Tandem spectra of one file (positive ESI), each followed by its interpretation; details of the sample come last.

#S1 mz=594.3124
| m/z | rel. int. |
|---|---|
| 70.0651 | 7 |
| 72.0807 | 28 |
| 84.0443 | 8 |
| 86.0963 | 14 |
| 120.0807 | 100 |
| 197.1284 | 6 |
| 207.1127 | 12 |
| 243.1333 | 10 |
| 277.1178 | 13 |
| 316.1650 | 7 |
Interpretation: Ion C28H44N5O9+, likely [M+H]+ of C28H43N5O9; structure open. Likely class: Carboxylic acids and derivatives. Retention time: 272 s.
Peaks:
  70.0651 C4H8N+
  72.0807 C4H10N+
  84.0443 C4H6NO+
  86.0963 C5H12N+
  120.0807 C8H10N+
  197.1284 C10H17N2O2+
  207.1127 C11H15N2O2+
  243.1333 C11H19N2O4+
  277.1178 C14H17N2O4+
  316.1650 C17H22N3O3+

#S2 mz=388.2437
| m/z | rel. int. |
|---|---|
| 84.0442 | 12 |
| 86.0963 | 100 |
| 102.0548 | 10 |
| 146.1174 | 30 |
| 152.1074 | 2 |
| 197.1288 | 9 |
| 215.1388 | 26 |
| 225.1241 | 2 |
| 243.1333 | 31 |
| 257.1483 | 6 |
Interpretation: Ion C18H34N3O6+, likely [M+H]+ of C18H33N3O6; structure open. Retention time: 277 s.
Peaks:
  84.0442 C4H6NO+
  86.0963 C5H12N+
  102.0548 C4H8NO2+
  146.1174 C7H16NO2+
  197.1288 C10H17N2O2+
  215.1388 C10H19N2O3+
  243.1333 C11H19N2O4+

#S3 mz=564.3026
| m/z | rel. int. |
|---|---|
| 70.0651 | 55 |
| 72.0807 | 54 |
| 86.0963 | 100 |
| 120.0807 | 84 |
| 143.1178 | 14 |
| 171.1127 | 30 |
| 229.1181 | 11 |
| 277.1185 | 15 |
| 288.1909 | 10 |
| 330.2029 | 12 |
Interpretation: Ion C27H42N5O8+, likely [M+H]+ of C27H41N5O8; structure open. Retention time: 267 s.
Peaks:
  70.0651 C4H8N+
  72.0807 C4H10N+
  86.0963 C5H12N+
  120.0807 C8H10N+
  143.1178 C7H15N2O+
  171.1127 C8H15N2O2+
  229.1181 C10H17N2O4+
  277.1185 C14H17N2O4+
  288.1909 C13H26N3O4+
  330.2029 C15H28N3O5+

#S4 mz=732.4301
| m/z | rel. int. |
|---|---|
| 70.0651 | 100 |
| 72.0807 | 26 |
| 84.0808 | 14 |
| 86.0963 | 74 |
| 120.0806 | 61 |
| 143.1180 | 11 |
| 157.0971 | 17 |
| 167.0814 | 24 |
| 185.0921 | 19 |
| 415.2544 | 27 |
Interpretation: Ion C36H58N7O9+, likely [M+H]+ of C36H57N7O9; structure open. Retention time: 284 s.
Peaks:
  70.0651 C4H8N+
  72.0807 C4H10N+
  84.0808 C5H10N+
  86.0963 C5H12N+
  120.0806 C8H10N+
  143.1180 C7H15N2O+
  157.0971 C7H13N2O2+
  167.0814 C8H11N2O2+
  185.0921 C8H13N2O3+
  415.2544 C19H35N4O6+

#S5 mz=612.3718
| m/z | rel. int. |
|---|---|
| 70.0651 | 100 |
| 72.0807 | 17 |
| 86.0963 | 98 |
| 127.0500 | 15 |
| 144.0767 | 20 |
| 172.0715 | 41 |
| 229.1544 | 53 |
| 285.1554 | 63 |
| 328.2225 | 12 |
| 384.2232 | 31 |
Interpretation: Ion C28H50N7O8+, likely [M+H]+ of C28H49N7O8; structure open. Retention time: 269 s.
Peaks:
  70.0651 C4H8N+
  72.0807 C4H10N+
  86.0963 C5H12N+
  127.0500 C5H7N2O2+
  144.0767 C5H10N3O2+
  172.0715 C6H10N3O3+
  229.1544 C11H21N2O3+
  285.1554 C12H21N4O4+
  328.2225 C16H30N3O4+
  384.2232 C17H30N5O5+

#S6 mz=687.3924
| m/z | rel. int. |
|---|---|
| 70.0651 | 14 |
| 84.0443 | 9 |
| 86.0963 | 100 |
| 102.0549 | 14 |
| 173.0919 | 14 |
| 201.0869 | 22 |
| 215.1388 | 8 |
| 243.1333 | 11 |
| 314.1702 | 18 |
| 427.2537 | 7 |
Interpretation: Ion C31H55N6O11+, likely [M+H]+ of C31H54N6O11; structure open. Likely class: Carboxylic acids and derivatives. Retention time: 277 s.
Peaks:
  70.0651 C4H8N+
  84.0443 C4H6NO+
  86.0963 C5H12N+
  102.0549 C4H8NO2+
  173.0919 C7H13N2O3+
  201.0869 C8H13N2O4+
  215.1388 C10H19N2O3+
  243.1333 C11H19N2O4+
  314.1702 C14H24N3O5+

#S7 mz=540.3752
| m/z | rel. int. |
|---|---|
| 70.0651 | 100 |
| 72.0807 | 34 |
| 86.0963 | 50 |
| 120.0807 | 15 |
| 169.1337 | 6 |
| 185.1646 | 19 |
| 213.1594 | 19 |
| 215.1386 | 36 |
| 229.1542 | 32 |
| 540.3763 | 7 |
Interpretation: Ion C27H50N5O6+, likely [M+H]+ of C27H49N5O6; structure open. Retention time: 279 s.
Peaks:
  70.0651 C4H8N+
  72.0807 C4H10N+
  86.0963 C5H12N+
  120.0807 C8H10N+
  169.1337 C9H17N2O+
  185.1646 C10H21N2O+
  213.1594 C11H21N2O2+
  215.1386 C10H19N2O3+
  229.1542 C11H21N2O3+
  540.3763 precursor

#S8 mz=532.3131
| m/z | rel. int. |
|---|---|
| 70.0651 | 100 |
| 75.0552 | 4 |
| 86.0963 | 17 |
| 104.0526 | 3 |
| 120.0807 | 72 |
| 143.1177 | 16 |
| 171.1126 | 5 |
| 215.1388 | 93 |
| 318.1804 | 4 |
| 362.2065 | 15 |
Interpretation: Ion C27H42N5O6+, likely [M+H]+ of C27H41N5O6; structure open. Retention time: 280 s.
Peaks:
  70.0651 C4H8N+
  86.0963 C5H12N+
  120.0807 C8H10N+
  143.1177 C7H15N2O+
  171.1126 C8H15N2O2+
  215.1388 C10H19N2O3+
  318.1804 C17H24N3O3+
  362.2065 C19H28N3O4+
Candidates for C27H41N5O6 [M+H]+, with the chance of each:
  0.18 CCC(C)C(NC(=O)CN)C(=O)NC(Cc1ccccc1)C(=O)N1CCCC1C(=O)NC(C(=O)O)C(C)C (in silico)
  0.82 not listed

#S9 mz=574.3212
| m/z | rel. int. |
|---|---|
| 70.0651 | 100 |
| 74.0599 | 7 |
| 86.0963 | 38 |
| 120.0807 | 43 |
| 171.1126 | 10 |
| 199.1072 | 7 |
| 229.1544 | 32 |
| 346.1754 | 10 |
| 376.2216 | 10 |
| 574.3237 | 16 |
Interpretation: Ion C29H44N5O7+, likely [M+H]+ of C29H43N5O7; structure open. Likely class: Polypeptides. Retention time: 277 s.
Peaks:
  70.0651 C4H8N+
  74.0599 C3H8NO+
  86.0963 C5H12N+
  120.0807 C8H10N+
  171.1126 C8H15N2O2+
  199.1072 C9H15N2O3+
  229.1544 C11H21N2O3+
  346.1754 C18H24N3O4+
  376.2216 C20H30N3O4+
  574.3237 precursor

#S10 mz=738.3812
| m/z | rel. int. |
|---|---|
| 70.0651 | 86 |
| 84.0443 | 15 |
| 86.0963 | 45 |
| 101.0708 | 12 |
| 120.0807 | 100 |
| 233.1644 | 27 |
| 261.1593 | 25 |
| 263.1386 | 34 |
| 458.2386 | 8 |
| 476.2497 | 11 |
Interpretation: Ion C37H52N7O9+, likely [M+H]+ of C37H51N7O9; structure open. Retention time: 267 s.
Peaks:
  70.0651 C4H8N+
  84.0443 C4H6NO+
  86.0963 C5H12N+
  101.0708 C4H9N2O+
  120.0807 C8H10N+
  233.1644 C14H21N2O+
  261.1593 C15H21N2O2+
  263.1386 C14H19N2O3+
  476.2497 C23H34N5O6+
Candidates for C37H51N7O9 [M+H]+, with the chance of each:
  0.11 CC(C)CC(NC(=O)C(N)Cc1ccccc1)C(=O)NC(CO)C(=O)NC(CCC(N)=O)C(=O)N1CCCC1C(=O)NC(Cc1ccccc1)C(=O)O (in silico)
  0.89 not listed

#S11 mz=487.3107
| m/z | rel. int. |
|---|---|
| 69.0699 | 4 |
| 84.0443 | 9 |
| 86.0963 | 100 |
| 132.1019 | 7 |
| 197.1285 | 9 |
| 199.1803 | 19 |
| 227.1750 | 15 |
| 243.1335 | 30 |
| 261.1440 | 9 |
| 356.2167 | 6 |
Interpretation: Ion C23H43N4O7+, likely [M+H]+ of C23H42N4O7; structure open. Retention time: 268 s.
Peaks:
  84.0443 C4H6NO+
  86.0963 C5H12N+
  132.1019 C6H14NO2+
  197.1285 C10H17N2O2+
  199.1803 C11H23N2O+
  227.1750 C12H23N2O2+
  243.1335 C11H19N2O4+
  261.1440 C11H21N2O5+
  356.2167 C17H30N3O5+
Candidates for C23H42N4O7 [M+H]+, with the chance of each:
  0.06 CCC(C)C(N)C(=O)NC(CCC(=O)O)C(=O)NC(C(=O)NC(CC(C)C)C(=O)O)C(C)CC (in silico)
  0.05 CCC(C)C(N)C(=O)NC(CCC(=O)O)C(=O)NC(C(=O)NC(C(=O)O)C(C)CC)C(C)CC (in silico)
  0.89 not listed

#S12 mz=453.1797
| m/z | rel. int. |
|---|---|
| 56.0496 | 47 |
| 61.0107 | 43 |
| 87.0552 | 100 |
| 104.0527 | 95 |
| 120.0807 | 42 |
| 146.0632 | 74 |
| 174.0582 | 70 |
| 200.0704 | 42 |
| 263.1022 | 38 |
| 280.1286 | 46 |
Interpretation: Ion C20H29N4O6S+, likely [M+H]+ of C20H28N4O6S; structure open. Retention time: 272 s.
Peaks:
  56.0496 C3H6N+
  61.0107 C2H5S+
  87.0552 C3H7N2O+
  104.0527 C4H10NS+
  120.0807 C8H10N+
  146.0632 C6H12NOS+
  174.0582 C7H12NO2S+
  263.1022 C13H15N2O4+
  280.1286 C13H18N3O4+
Candidates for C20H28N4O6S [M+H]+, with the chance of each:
  0.23 CSCCC(NC(C)=O)C(=O)NC(CC(N)=O)C(=O)NC(Cc1ccccc1)C(=O)O (in silico)
  0.77 not listed

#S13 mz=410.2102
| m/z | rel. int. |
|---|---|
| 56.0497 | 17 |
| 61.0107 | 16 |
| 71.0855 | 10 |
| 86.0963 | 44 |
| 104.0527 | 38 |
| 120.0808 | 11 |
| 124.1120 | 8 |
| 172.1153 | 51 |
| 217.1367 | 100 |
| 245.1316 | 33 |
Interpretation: Ion C20H32N3O4S+, likely [M+H]+ of C20H31N3O4S; structure open. Retention time: 266 s.
Peaks:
  56.0497 C3H6N+
  61.0107 C2H5S+
  71.0855 C5H11+
  86.0963 C5H12N+
  104.0527 C4H10NS+
  120.0808 C8H10N+
  124.1120 C8H14N+
  172.1153 C9H18NS+
  217.1367 C10H21N2OS+
Candidates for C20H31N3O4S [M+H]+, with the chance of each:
  0.45 Met-Ile-Phe, CCC(C)C(NC(=O)C(N)CCSC)C(=O)NC(Cc1ccccc1)C(=O)O
  0.20 Met-Leu-Phe acetate salt, CSCCC(N)C(=O)NC(CC(C)C)C(=O)NC(Cc1ccccc1)C(=O)O
  0.35 not listed

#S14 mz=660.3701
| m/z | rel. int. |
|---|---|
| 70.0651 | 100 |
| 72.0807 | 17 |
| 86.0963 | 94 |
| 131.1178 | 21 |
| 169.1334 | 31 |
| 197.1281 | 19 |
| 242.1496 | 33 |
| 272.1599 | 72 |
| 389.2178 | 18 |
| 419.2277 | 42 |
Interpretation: Ion C32H50N7O8+, likely [M+H]+ of C32H49N7O8; structure open. Likely class: Polypeptides. Retention time: 265 s.
Peaks:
  70.0651 C4H8N+
  72.0807 C4H10N+
  86.0963 C5H12N+
  131.1178 C6H15N2O+
  169.1334 C9H17N2O+
  197.1281 C10H17N2O2+
  242.1496 C11H20N3O3+
  272.1599 C12H22N3O4+
  419.2277 C21H31N4O5+
Candidates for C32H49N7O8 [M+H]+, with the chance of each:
  0.15 CC(C)CC(N)C(=O)NC(CCC(N)=O)C(=O)NC(Cc1ccccc1)C(=O)N1CCCC1C(=O)NC(C(=O)NCC(=O)O)C(C)C (in silico)
  0.85 not listed

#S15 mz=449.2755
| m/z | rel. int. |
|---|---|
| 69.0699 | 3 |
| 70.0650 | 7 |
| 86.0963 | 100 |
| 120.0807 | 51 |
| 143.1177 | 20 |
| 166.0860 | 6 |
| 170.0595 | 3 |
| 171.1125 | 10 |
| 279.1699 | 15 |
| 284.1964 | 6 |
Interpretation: Ion C23H37N4O5+, likely [M+H]+ of C23H36N4O5; structure open. Likely class: Polypeptides. Retention time: 281 s.
Peaks:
  70.0650 C4H8N+
  86.0963 C5H12N+
  120.0807 C8H10N+
  143.1177 C7H15N2O+
  166.0860 C9H12NO2+
  171.1125 C8H15N2O2+
  279.1699 C15H23N2O3+
  284.1964 C14H26N3O3+

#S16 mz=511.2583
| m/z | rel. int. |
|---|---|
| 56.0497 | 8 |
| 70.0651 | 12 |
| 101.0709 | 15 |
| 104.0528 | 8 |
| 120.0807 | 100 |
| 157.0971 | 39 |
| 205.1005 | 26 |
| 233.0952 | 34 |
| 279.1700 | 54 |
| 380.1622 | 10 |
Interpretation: Ion C24H39N4O6S+, likely [M+H]+ of C24H38N4O6S; structure open. Likely class: Polypeptides. Retention time: 274 s.
Peaks:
  56.0497 C3H6N+
  70.0651 C4H8N+
  101.0709 C4H9N2O+
  104.0528 C4H10NS+
  120.0807 C8H10N+
  157.0971 C7H13N2O2+
  279.1700 C15H23N2O3+
  380.1622 C18H26N3O4S+

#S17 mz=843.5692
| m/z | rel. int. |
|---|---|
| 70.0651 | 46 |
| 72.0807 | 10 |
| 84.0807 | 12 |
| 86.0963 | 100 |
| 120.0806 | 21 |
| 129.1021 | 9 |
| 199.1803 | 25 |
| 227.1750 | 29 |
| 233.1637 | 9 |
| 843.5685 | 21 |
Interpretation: Ion C44H75N8O8+, likely [M+H]+ of C44H74N8O8; structure open. Retention time: 281 s.
Peaks:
  70.0651 C4H8N+
  72.0807 C4H10N+
  84.0807 C5H10N+
  86.0963 C5H12N+
  120.0806 C8H10N+
  129.1021 C6H13N2O+
  199.1803 C11H23N2O+
  227.1750 C12H23N2O2+
  233.1637 C14H21N2O+
  843.5685 precursor

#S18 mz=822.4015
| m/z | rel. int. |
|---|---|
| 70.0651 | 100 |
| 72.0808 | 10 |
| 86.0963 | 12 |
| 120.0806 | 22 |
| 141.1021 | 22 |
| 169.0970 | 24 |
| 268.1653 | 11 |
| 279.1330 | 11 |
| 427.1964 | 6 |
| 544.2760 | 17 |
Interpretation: Ion C41H56N7O11+, likely [M+H]+ of C41H55N7O11; structure open. Retention time: 267 s.
Peaks:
  70.0651 C4H8N+
  72.0808 C4H10N+
  86.0963 C5H12N+
  120.0806 C8H10N+
  141.1021 C7H13N2O+
  169.0970 C8H13N2O2+
  268.1653 C13H22N3O3+
  279.1330 C14H19N2O4+

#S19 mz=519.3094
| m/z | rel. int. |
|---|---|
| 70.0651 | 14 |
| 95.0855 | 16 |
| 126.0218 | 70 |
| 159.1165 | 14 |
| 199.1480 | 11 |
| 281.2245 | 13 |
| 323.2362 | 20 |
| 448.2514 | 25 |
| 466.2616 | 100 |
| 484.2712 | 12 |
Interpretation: Level 3: related to the [M+NH4]+ ion of Taurocholic acid, CC(CCC(=O)NCCS(=O)(=O)O)C1CCC2C3C(O)CC4CC(O)CCC4(C)C3CC(O)C12C, with -CH2 (-14.0157 Da). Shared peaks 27, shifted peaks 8. That gives C25H43NO7S ([M+NH4]+). Treat the relationship as a lead only. Retention time: 284 s.
Peaks:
  95.0855 C7H11+
  126.0218 C2H8NO3S+
  159.1165 C12H15+
  199.1480 C15H19+
  448.2514 C25H38NO4S+ (loss of H9NO3)
  466.2616 C25H40NO5S+ (loss of 2 H2O + NH3)
  484.2712 C25H42NO6S+ (loss of H2O + NH3)

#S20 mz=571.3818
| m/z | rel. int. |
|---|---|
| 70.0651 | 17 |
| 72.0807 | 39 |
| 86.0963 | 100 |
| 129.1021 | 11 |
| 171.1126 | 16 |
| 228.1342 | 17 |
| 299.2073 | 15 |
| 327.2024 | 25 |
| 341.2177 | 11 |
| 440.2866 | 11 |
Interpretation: Ion C27H51N6O7+, likely [M+H]+ of C27H50N6O7; structure open. Retention time: 274 s.
Peaks:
  70.0651 C4H8N+
  72.0807 C4H10N+
  86.0963 C5H12N+
  129.1021 C6H13N2O+
  171.1126 C8H15N2O2+
  228.1342 C10H18N3O3+
  299.2073 C14H27N4O3+
  327.2024 C15H27N4O4+
  341.2177 C16H29N4O4+
  440.2866 C21H38N5O5+

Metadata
Organism: Mus musculus
Mass spectrometer: Q Exactive
Preparation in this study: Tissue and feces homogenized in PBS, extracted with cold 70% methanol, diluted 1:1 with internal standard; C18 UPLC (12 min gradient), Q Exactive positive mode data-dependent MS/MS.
Extract: 70% methanol
Genotype: Baat knockout
Material: duodenum
Project: BAAT knockout mouse metabolome
MassIVE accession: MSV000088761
